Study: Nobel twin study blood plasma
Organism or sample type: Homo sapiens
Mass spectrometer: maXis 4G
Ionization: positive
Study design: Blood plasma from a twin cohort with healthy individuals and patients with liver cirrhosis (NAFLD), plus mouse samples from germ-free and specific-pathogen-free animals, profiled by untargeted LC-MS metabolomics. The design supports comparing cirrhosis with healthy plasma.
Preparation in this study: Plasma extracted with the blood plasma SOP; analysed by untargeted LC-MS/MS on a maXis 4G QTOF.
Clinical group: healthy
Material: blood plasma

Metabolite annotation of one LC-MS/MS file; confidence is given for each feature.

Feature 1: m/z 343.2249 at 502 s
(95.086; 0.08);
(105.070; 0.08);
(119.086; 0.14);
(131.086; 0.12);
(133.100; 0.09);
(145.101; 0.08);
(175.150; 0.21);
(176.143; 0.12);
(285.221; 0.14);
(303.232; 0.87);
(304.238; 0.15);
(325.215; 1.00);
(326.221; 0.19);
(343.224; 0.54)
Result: Likely formula C20H32O3 ([M+Na]+, ion C20H32NaO3+).
Peak formulas, by exact mass: 95.086 C7H11+; 105.070 C8H9+; 119.086 C9H11+; 131.086 C10H11+; 145.101 C11H13+; 285.221 C20H29O+ loss of H3NaO2; 303.232 C20H31O2+ loss of HNaO; 325.215 C20H30NaO2+ loss of H2O; 326.221 C20H31NaO2+•

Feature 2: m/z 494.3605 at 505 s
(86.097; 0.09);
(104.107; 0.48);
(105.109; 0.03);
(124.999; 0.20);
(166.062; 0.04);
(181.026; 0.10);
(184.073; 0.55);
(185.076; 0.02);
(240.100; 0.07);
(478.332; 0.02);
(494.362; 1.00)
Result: Likely formula C25H52NO6P ([M+H]+, ion C25H53NO6P+). Class: Glycerophospholipids.
Peak formulas, by exact mass: 86.097 C5H12N+; 104.107 C5H14NO+; 124.999 C2H6O4P+; 166.062 C5H13NO3P+; 181.026 C5H10O5P+; 184.073 C5H15NO4P+; 240.100 C8H19NO5P+; 494.362 C25H53NO6P+ (precursor)

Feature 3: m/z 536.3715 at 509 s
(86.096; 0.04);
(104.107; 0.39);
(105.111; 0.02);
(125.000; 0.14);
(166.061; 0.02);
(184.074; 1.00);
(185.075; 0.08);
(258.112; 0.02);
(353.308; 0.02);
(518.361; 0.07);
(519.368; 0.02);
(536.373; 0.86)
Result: lysophosphatidylcholine; LPC 19:1; C27H54NO7P; [M+H]+.
Peak formulas, by exact mass: 86.096 C5H12N+; 104.107 C5H14NO+; 125.000 C2H6O4P+; 184.074 C5H15NO4P+; 518.361 C27H53NO6P+ loss of H2O; 536.373 C27H55NO7P+ (precursor)

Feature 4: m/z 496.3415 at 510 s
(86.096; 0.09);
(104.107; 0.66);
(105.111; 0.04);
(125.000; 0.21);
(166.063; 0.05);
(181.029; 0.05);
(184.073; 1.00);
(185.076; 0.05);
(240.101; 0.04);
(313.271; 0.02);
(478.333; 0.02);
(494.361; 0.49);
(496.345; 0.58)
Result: lysophosphatidylcholine; LPC 16:0; C24H50NO7P; [M+H]+.
Peak formulas, by exact mass: 86.096 C5H12N+; 104.107 C5H14NO+; 125.000 C2H6O4P+; 166.063 C5H13NO3P+; 184.073 C5H15NO4P+; 496.345 C24H51NO7P+ (precursor)

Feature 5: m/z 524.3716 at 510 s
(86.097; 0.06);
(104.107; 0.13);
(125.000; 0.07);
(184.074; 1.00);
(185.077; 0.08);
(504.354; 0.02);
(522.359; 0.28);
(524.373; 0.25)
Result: [M+H]+ of LPC 18:0, C26H54NO7P (rule-based lipid annotation).
Peak formulas, by exact mass: 86.097 C5H12N+; 104.107 C5H14NO+; 125.000 C2H6O4P+; 184.074 C5H15NO4P+; 524.373 C26H55NO7P+ (precursor)

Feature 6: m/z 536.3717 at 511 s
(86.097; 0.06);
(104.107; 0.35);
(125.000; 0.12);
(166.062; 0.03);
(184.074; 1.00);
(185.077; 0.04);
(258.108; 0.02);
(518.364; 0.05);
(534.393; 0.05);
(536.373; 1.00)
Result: lysophosphatidylcholine; LPC 19:1; C27H54NO7P; [M+H]+.
Peak formulas, by exact mass: 86.097 C5H12N+; 104.107 C5H14NO+; 125.000 C2H6O4P+; 184.074 C5H15NO4P+; 536.373 C27H55NO7P+ (precursor)

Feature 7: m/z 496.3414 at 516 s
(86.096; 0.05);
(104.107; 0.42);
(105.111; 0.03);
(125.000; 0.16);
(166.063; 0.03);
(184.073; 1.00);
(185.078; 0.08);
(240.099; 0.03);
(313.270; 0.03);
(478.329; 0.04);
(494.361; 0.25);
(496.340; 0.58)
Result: LPC 16:0, C24H50NO7P, [M+H]+; lysophosphatidylcholine by its class-specific fragments. Branching and the place of the chain on the backbone are not determined.
Peak formulas, by exact mass: 86.096 C5H12N+; 104.107 C5H14NO+; 125.000 C2H6O4P+; 184.073 C5H15NO4P+; 496.340 C24H51NO7P+ (precursor)

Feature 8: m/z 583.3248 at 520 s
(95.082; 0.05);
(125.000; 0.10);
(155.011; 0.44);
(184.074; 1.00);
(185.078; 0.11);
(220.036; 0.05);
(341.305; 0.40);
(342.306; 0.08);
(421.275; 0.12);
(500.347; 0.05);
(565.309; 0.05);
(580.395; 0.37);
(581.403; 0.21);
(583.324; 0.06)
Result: No confident match or formula.

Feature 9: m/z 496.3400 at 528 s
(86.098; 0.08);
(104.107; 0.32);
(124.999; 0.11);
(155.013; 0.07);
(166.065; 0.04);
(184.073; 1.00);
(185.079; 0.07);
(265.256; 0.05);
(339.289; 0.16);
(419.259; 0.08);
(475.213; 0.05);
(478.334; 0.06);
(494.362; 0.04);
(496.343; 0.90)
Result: LPC 16:0, C24H50NO7P, [M+H]+; lysophosphatidylcholine by its class-specific fragments. The spectrum gives chain length, not branching or attachment site.
Peak formulas, by exact mass: 104.107 C5H14NO+; 124.999 C2H6O4P+; 166.065 C12H8N+; 184.073 C5H15NO4P+; 339.289 C21H39O3+; 496.343 C24H51NO7P+ (precursor)

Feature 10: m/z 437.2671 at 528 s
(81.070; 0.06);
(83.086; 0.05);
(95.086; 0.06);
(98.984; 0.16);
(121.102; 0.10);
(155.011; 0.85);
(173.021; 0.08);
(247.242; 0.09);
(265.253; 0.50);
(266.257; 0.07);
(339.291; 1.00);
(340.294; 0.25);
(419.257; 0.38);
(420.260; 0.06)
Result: [M+H]+ of C21H41O7P. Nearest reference: LPA 18:1; the fit is partial. Belongs to lysophosphatidic acid.
Peak formulas, by exact mass: 81.070 C6H9+; 83.086 C6H11+; 95.086 C7H11+; 98.984 H4O4P+; 155.011 C3H8O5P+; 173.021 C3H10O6P+; 247.242 C18H31+; 265.253 C18H33O+; 339.291 C21H39O3+ loss of H3PO4

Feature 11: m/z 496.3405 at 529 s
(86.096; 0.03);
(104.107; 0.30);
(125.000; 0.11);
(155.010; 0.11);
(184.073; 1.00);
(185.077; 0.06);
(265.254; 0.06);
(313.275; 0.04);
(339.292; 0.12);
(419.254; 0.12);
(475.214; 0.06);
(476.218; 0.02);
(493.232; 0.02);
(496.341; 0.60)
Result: [M+H]+ of LPC 16:0, C24H50NO7P (rule-based lipid annotation). The spectrum gives chain length, not branching or attachment site.
Peak formulas, by exact mass: 104.107 C5H14NO+; 125.000 C2H6O4P+; 155.010 C3H8O5P+; 184.073 C5H15NO4P+; 419.254 C21H40O6P+ loss of C3H11NO; 496.341 C24H51NO7P+ (precursor)

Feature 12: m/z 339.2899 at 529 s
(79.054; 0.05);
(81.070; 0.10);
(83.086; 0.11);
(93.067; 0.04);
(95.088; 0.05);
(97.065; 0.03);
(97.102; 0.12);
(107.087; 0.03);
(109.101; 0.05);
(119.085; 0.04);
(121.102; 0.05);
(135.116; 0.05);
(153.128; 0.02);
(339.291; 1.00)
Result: Ion formula C21H39O3+; adduct and structure open.
Peak formulas, by exact mass: 79.054 C6H7+; 81.070 C6H9+; 83.086 C6H11+; 97.065 C6H9O+; 97.102 C7H13+; 109.101 C8H13+; 119.085 C9H11+; 121.102 C9H13+; 135.116 C10H15+; 153.128 C10H17O+; 339.291 C21H39O3+ (precursor)

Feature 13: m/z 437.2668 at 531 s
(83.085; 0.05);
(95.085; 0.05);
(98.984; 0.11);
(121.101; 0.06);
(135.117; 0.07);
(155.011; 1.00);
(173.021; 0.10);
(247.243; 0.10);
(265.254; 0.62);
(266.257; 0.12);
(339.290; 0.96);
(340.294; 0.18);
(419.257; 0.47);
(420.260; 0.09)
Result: C21H41O7P, [M+H]+: LPA 18:1 or an isomer (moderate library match). Belongs to lysophosphatidic acid.
Peak formulas, by exact mass: 83.085 C6H11+; 95.085 C7H11+; 98.984 H4O4P+; 121.101 C9H13+; 135.117 C10H15+; 155.011 C3H8O5P+; 173.021 C3H10O6P+; 247.243 C18H31+; 265.254 C18H33O+; 339.290 C21H39O3+ loss of H3PO4

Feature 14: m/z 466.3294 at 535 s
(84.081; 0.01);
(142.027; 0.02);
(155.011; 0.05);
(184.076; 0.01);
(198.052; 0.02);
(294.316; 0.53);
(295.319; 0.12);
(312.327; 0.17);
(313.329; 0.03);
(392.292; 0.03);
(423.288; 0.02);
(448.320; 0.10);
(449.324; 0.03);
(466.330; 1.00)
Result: Likely formula C23H48NO6P ([M+H]+, ion C23H49NO6P+). Class: Glycerophospholipids.
Chance of each structure for C23H48NO6P [M+H]+: CCCCCCCCC=CCCCCCCCCNCCOP(=O)(O)OCC(O)CO (in silico) 0.09; something else 0.91
Peak formulas, by exact mass: 155.011 C3H8O5P+; 294.316 C20H40N+; 312.327 C20H42NO+; 392.292 C20H43NO4P+ loss of C3H6O2; 423.288 C21H44O6P+ loss of C2H5N; 448.320 C23H47NO5P+ loss of H2O; 466.330 C23H49NO6P+ (precursor)

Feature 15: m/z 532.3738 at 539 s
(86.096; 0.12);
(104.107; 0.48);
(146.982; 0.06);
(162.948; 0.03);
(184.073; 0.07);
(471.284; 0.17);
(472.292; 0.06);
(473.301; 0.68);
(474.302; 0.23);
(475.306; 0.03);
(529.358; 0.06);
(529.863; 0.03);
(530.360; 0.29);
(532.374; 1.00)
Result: [M+Na]+ of C26H56NO6P. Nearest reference: LPC O-18:0; the fit is partial. Compound class: ether lysophosphatidylcholine.
Peak formulas, by exact mass: 86.096 C5H12N+; 104.107 C5H14NO+; 146.982 C2H5NaO4P+; 473.301 C23H47NaO6P+ loss of C3H9N; 532.374 C26H56NNaO6P+ (precursor)

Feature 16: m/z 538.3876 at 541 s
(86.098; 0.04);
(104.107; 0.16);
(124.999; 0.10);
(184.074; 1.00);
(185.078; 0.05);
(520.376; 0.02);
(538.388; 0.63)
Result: Lipid: LPC 19:0 (C27H56NO7P, [M+H]+).
Peak formulas, by exact mass: 104.107 C5H14NO+; 124.999 C2H6O4P+; 184.074 C5H15NO4P+; 538.388 C27H57NO7P+ (precursor)

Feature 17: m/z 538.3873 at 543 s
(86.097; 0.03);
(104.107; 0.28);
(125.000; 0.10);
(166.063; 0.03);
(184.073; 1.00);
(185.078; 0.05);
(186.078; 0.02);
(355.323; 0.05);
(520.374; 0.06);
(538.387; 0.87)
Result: lysophosphatidylcholine; LPC 19:0; C27H56NO7P; [M+H]+. Branching and the place of the chain on the backbone are not determined.
Peak formulas, by exact mass: 104.107 C5H14NO+; 125.000 C2H6O4P+; 184.073 C5H15NO4P+; 538.387 C27H57NO7P+ (precursor)

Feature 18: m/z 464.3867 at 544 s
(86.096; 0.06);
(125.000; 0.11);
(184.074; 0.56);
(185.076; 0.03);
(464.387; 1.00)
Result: Ion formula C25H55NO4P+; adduct and structure open.
Peak formulas, by exact mass: 86.096 C5H12N+; 125.000 C2H6O4P+; 184.074 C5H15NO4P+; 464.387 C25H55NO4P+ (precursor)

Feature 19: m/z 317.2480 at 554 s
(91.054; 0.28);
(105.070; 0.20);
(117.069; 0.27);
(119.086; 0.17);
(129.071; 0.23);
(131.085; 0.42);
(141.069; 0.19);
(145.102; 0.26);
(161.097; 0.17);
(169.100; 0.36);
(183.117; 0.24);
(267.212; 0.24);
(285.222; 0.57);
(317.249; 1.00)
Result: Ion formula C21H33O2+; adduct and structure open.
Peak formulas, by exact mass: 91.054 C7H7+; 105.070 C8H9+; 117.069 C9H9+; 119.086 C9H11+; 129.071 C10H9+; 131.085 C10H11+; 145.102 C11H13+; 161.097 C11H13O+; 285.222 C20H29O+ loss of CH4O; 317.249 C21H33O2+ (precursor)

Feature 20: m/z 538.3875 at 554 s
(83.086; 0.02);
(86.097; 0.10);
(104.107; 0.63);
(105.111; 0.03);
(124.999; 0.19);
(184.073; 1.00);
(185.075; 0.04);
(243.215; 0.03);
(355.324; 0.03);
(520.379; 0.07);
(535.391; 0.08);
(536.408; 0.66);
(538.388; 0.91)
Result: Fragments are those of a lysophosphatidylcholine. Mass fits LPC 19:0, C27H56NO7P, as [M+H]+.
Peak formulas, by exact mass: 86.097 C5H12N+; 104.107 C5H14NO+; 184.073 C5H15NO4P+; 538.388 C27H57NO7P+ (precursor)
